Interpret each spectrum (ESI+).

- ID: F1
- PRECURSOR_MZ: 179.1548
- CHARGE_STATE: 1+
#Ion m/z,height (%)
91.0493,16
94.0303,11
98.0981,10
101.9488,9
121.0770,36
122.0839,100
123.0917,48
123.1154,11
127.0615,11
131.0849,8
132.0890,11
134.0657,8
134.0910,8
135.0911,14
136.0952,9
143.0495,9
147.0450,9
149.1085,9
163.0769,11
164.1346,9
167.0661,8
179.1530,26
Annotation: Ion C11H19N2+, likely [M+H]+ of C11H18N2; structure open. Retention 5.3 min.
Possible structures for C11H18N2 [M+H]+ (probability): Cc1cnc(C)c(CCC(C)C)n1 0.33; 2-ethyl-3-(2-methylbutyl)pyrazine, CCc1nccnc1CC(C)CC 0.11; 2,3-dimethyl-5-(2-methylbutyl)pyrazine, CCC(C)Cc1cnc(C)c(C)n1 0.06; other 0.50
Peaks: m/z 179.1530 C11H19N2+ precursor; m/z 149.1085 C9H13N2+; m/z 135.0911 C8H11N2+; m/z 123.1154 C9H15+; m/z 123.0917 C7H11N2+; m/z 121.0770 C7H9N2+; m/z 98.0981 C6H12N+

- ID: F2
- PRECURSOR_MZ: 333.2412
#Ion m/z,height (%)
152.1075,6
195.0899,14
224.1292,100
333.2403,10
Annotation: Unassigned. Retention 8.2 min.

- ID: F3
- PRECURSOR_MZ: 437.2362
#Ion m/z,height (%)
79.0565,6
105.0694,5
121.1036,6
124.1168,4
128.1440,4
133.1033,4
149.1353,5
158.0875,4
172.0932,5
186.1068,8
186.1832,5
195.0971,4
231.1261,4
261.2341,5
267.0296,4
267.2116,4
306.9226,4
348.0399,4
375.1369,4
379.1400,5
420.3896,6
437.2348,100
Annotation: Unknown. Retention 9.9 min.

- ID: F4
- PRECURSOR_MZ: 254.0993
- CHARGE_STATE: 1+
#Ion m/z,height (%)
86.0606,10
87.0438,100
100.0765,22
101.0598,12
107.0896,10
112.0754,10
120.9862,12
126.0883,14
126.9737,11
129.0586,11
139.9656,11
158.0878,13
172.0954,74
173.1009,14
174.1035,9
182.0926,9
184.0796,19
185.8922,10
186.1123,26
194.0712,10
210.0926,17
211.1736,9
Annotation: Ion formula C10H17NNaO5+; adduct and structure open. This ion alone may not settle the call. Retention 14.0 min.
Peaks: m/z 126.0883 C5H13NNaO+; m/z 112.0754 C6H10NO+; m/z 101.0598 C5H9O2+; m/z 100.0765 C5H10NO+; m/z 87.0438 C4H7O2+; m/z 86.0606 C4H8NO+

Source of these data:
Source given for the study: environmental samples
Acquired on: maXis
Preparation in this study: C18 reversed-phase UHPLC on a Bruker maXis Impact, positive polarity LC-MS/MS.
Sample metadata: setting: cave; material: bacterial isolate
Project: Cave Bacteria Metabolic Profiling
Tags: Cave Bacteria
MassIVE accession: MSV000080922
